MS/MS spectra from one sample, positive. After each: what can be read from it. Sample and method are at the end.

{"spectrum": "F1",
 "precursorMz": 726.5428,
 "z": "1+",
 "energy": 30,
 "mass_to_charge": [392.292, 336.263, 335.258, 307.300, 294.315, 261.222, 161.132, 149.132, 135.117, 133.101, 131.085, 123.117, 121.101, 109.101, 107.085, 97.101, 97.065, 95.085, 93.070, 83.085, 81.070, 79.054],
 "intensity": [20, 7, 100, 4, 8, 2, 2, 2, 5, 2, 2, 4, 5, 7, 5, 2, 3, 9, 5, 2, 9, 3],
 "ann": ["C20H43NO4P+", "", "C21H35O3+", "C21H39O+", "C20H40N+", "", "", "", "C10H15+", "", "", "", "C9H13+", "C8H13+", "C8H11+", "", "", "C7H11+", "C7H9+", "", "C6H9+", ""]}
ID: Composition C41H77NO7P+; not identified further. Class: Glycerophospholipids. RT 852 s.

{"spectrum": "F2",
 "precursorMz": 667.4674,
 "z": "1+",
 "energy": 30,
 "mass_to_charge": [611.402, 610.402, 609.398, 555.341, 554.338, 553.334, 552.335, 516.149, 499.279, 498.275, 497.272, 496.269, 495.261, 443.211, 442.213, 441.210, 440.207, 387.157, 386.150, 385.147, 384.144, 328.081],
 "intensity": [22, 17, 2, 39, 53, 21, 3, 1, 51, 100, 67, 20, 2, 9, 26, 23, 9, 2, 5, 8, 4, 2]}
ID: Not annotated. RT 852 s.

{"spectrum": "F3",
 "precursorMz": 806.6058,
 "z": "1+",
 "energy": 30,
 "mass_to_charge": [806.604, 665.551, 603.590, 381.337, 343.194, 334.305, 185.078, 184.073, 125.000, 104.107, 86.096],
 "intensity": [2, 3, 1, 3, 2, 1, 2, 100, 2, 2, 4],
 "ann": ["C47H85NO7P+ precursor", "", "", "", "", "", "", "C5H15NO4P+", "", "", ""]}
ID: Composition C47H85NO7P+; not identified further. Class: Glycerophospholipids. RT 852 s.

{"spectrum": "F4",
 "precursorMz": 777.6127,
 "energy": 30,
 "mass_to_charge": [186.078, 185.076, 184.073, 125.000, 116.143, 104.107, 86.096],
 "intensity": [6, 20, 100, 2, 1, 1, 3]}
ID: Unassigned. RT 853 s.

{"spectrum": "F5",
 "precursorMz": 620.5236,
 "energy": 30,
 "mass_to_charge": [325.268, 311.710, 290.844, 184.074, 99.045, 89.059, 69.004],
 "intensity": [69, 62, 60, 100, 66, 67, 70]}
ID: No confident match or formula. RT 853 s.

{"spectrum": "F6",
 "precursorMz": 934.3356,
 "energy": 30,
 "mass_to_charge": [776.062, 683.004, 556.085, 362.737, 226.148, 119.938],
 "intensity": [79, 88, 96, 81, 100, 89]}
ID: No confident match or formula. RT 853 s.

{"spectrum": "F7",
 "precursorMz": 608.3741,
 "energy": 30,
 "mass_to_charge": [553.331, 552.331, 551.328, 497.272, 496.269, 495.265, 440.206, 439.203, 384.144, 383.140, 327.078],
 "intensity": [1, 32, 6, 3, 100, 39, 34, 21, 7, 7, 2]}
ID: Unknown. RT 854 s.

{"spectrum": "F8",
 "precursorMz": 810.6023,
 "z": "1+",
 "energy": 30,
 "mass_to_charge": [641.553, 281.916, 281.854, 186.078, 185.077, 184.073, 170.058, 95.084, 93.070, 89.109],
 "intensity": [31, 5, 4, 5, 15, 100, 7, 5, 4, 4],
 "ann": ["C45H71NO+•", "", "", "", "", "C5H15NO4P+", "C4H13NO4P+", "C7H11+", "C7H9+", ""]}
ID: phosphatidylcholine; PC 38:4; C46H84NO8P; [M+H]+. Only the total of carbons and double bonds is known. RT 855 s.

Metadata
Species: Caenorhabditis elegans
MS platform: Thermo Orbitrap ID-X Tribrid
Sample metadata: genotype: wild type; time: day 1 adult; medium: NGM plates with OP50, 51 mM NaCl; method: positive mode lipidomics, C18; material: whole worms (day 1 adults); chromatography: Reversed phase; Thermo Accucore Vanquish C18+ UHPLC (100 x 2.1mm, 1.5um)
Title: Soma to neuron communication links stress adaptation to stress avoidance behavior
